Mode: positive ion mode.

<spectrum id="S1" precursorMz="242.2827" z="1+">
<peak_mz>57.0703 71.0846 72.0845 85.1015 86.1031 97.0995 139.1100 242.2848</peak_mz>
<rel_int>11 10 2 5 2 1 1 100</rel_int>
<assignment>"C4H9+ (loss of C12H27N)" "C5H11+ (loss of C11H25N)" "" "C6H13+ (loss of C10H23N)" "" "C7H13+ (loss of C9H23N)" "" "C16H36N+ precursor"</assignment>
</spectrum>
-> The ion is C16H36N+. Likely class: Organonitrogen compounds. Estimated probability 1.00. Elutes at 155 s.

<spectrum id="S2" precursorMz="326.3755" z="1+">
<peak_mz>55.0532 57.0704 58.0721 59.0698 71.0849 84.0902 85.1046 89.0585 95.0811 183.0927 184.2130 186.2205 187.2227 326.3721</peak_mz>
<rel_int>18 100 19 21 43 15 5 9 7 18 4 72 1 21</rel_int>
<assignment>"C4H7+" "C4H9+" "" "" "C5H11+" "" "" "" "" "" "" "C12H28N+ (loss of C10H20)" "" ""</assignment>
</spectrum>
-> The ion is C22H48N+. Likely class: Organonitrogen compounds. Estimated probability 0.97. Elutes at 209 s.

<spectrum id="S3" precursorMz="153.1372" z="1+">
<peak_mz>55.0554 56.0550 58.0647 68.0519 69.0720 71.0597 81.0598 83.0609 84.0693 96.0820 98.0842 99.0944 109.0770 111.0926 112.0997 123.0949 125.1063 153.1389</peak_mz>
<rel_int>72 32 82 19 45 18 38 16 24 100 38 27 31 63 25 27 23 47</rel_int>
<assignment>"C4H7+ (loss of C5H10N2)" "" "" "" "" "" "" "C4H7N2+ (loss of C5H10)" "" "C6H10N+ (loss of C3H7N)" "" "" "C6H9N2+ (loss of C3H8)" "C6H11N2+ (loss of C3H6)" "" "" "C7H13N2+ (loss of C2H4)" "C9H17N2+ precursor"</assignment>
</spectrum>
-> [M+H]+ of C9H16N2. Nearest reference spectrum 1,8-Diazabicyclo[5.4.0]undec-7-ene, C1CCC2=NCCCN2CC1; the fit is partial, so an isomer is as likely. Belongs to Organoheterocyclic compounds > Azepanes. Elutes at 240 s.

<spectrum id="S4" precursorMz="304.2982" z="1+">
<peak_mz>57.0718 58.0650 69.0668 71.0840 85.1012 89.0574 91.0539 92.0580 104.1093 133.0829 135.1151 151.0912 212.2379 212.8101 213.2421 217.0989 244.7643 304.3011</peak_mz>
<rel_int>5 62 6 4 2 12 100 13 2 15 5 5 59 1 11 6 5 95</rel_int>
<assignment>"" "C3H8N+" "" "" "" "" "C7H7+" "" "" "" "C10H15+ (loss of C11H23N)" "" "C14H30N+ (loss of C7H8)" "" "" "" "" "C21H38N+ precursor"</assignment>
</spectrum>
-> Benzododecinium, CCCCCCCCCCCC[N+](C)(C)Cc1ccccc1 or a close isomer (C21H38N, [M]+). Likely class: Benzene and substituted derivatives. Estimated probability 0.93. Elutes at 155 s.
Chance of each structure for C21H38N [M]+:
Benzododecinium, CCCCCCCCCCCC[N+](C)(C)Cc1ccccc1 0.93
something else 0.07

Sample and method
Source: Antarctic bacteria
Instrument: Agilent QTOF
Study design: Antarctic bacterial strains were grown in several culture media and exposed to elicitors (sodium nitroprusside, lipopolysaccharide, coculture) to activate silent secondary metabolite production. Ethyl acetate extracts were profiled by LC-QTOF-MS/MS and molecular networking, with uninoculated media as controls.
Treatment: untreated control
Medium: ISP4
Dataset: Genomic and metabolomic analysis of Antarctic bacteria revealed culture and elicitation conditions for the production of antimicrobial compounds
Tags: Metabolome, Antarctic, Bacteria
